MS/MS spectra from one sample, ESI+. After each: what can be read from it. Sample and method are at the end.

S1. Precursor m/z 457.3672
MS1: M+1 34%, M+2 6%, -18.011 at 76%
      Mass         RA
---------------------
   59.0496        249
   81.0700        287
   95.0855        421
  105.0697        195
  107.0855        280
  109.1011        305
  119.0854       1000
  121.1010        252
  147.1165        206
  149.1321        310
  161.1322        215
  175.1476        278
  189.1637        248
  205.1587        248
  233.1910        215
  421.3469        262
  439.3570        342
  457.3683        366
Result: C30H49O3+; most likely C30H48O3 as [M+H]+. No structure assigned. Class: Prenol lipids. Retention time: 12.7 min. Collision energy 30.
Assigned peaks: 457.3683 precursor | 439.3570 C30H47O2+ (loss of H2O) | 421.3469 C30H45O+ (loss of 2 H2O) | 205.1587 C14H21O+ | 189.1637 C14H21+ | 175.1476 C13H19+ | 161.1322 C12H17+ | 149.1321 C11H17+ | 147.1165 C11H15+ | 121.1010 C9H13+ | 119.0854 C9H11+ | 109.1011 C8H13+ | 107.0855 C8H11+ | 105.0697 C8H9+ | 95.0855 C7H11+ | 81.0700 C6H9+ | 59.0496 C3H7O+

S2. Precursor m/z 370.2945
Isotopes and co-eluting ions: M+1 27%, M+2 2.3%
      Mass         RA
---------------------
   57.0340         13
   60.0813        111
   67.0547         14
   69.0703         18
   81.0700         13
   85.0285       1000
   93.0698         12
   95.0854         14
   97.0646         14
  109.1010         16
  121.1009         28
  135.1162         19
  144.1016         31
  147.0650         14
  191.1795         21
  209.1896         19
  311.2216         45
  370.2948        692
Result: Fragments are those of a acylcarnitine. Mass fits CAR 14:1, C21H39NO4, as [M+H]+. Double-bond position and branching are not determined. Retention time: 12.5 min. Collision energy 30.
Assigned peaks: 370.2948 precursor | 311.2216 C18H31O4+ (loss of C3H9N) | 85.0285 C4H5O2+ | 60.0813 C3H10N+

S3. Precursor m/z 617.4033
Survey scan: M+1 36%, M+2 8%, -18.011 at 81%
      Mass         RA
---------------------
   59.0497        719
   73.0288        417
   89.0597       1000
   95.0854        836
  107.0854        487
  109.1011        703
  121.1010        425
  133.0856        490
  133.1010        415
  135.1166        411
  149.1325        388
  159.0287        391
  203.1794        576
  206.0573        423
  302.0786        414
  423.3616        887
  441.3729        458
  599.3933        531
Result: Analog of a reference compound (CC(=O)OCC1(C)C(OC(C)=O)CCC2(C)CC3CCC4=C(CC(=O)C5C4(C)CCC(OC(C)=O)C5(C)C)CC3(C)CC21); mass difference +18.0106, +H2O. That gives C36H57O8+. The link is tentative. Retention time: 12.4 min. Collision energy 30.
Assigned peaks: 599.3933 C36H55O7+ (loss of H2O) | 441.3729 C30H49O2+ (loss of C6H8O6) | 423.3616 C30H47O+ (loss of C6H10O7) | 203.1794 C15H23+ | 159.0287 C6H7O5+ | 149.1325 C11H17+ | 135.1166 C10H15+ | 121.1010 C9H13+ | 109.1011 C8H13+ | 107.0854 C8H11+ | 95.0854 C7H11+

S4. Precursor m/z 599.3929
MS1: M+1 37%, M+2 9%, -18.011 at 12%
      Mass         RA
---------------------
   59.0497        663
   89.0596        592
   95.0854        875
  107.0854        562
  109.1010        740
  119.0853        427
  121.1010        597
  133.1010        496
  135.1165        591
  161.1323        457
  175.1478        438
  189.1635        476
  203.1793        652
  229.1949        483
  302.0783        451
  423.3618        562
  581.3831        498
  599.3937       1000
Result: Composition C36H55O7+; not identified further. Co-elutes with S3, which gives this ion as a fragment: possibly formed in the source. Retention time: 12.4 min. Collision energy 30.
Assigned peaks: 599.3937 precursor | 581.3831 C36H53O6+ (loss of H2O) | 423.3618 C30H47O+ (loss of C6H8O6) | 302.0783 C16H14O6+• | 229.1949 C17H25+ | 203.1793 C15H23+ | 189.1635 C14H21+ | 175.1478 C13H19+ | 161.1323 C12H17+ | 135.1165 C10H15+ | 121.1010 C9H13+ | 119.0853 C9H11+ | 109.1010 C8H13+ | 107.0854 C8H11+ | 95.0854 C7H11+ | 59.0497 C3H7O+

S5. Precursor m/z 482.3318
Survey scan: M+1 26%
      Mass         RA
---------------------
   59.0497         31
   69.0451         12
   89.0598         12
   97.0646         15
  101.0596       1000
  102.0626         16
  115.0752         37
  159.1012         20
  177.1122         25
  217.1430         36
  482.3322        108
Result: Ion C23H48NO9+; neutral C23H44O9, RDBE 2; structure open. Retention time: 12.7 min. Collision energy 30.
Assigned peaks: 482.3322 precursor | 101.0596 C5H9O2+

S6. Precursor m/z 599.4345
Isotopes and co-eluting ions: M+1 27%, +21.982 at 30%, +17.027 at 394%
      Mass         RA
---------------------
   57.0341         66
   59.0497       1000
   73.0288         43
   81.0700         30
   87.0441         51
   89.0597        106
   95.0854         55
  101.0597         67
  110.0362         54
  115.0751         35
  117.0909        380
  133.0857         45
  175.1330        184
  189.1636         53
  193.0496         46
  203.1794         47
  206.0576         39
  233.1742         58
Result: Tentative: PPG (10) (C30H62O11, [M+H]+), CC(O)COC(C)COC(C)COC(C)COC(C)COC(C)COC(C)COC(C)COC(C)COC(C)CO, or a close isomer. Class: Organooxygen compounds. Retention time: 12.7 min. Collision energy 30.
Assigned peaks: 233.1742 C12H25O4+ | 175.1330 C9H19O3+ | 117.0909 C6H13O2+ | 115.0751 C6H11O2+ | 59.0497 C3H7O+ | 57.0341 C3H5O+

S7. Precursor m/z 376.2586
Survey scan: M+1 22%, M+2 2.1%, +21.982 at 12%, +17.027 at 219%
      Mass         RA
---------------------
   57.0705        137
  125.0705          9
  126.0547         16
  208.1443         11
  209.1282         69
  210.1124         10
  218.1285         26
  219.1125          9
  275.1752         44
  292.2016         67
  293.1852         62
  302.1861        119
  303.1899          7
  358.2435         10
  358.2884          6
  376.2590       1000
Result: Composition C21H34N3O3+; not identified further. Class: Benzene and substituted derivatives. Retention time: 12.6 min. Collision energy 30.
Assigned peaks: 376.2590 precursor | 302.1861 C17H24N3O2+ (loss of C4H10O) | 293.1852 C16H25N2O3+ (loss of C5H9N) | 292.2016 C16H26N3O2+ (loss of C5H8O) | 275.1752 C16H23N2O2+ (loss of C5H11NO) | 219.1125 C12H15N2O2+ (loss of C9H19NO) | 218.1285 C12H16N3O+ (loss of C9H18O2) | 210.1124 C11H16NO3+ (loss of C10H18N2) | 209.1282 C11H17N2O2+ (loss of C10H17NO) | 208.1443 C11H18N3O+ (loss of C10H16O2) | 126.0547 C6H8NO2+ | 125.0705 C6H9N2O+ | 57.0705 C4H9+

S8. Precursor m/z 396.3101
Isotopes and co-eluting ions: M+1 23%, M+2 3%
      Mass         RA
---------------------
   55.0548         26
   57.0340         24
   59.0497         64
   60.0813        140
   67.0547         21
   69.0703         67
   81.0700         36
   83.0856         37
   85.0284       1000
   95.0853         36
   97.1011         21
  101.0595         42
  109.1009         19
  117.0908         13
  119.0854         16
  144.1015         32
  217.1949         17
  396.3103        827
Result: Composition C23H42NO4+; not identified further. Class: Fatty Acyls. Retention time: 12.6 min. Collision energy 30.
Assigned peaks: 396.3103 precursor | 101.0595 C5H9O2+ | 85.0284 C4H5O2+ | 69.0703 C5H9+ | 60.0813 C3H10N+ | 59.0497 C3H7O+

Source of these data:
Mass spectrometer: Thermo Scientific Q Exactive Plus
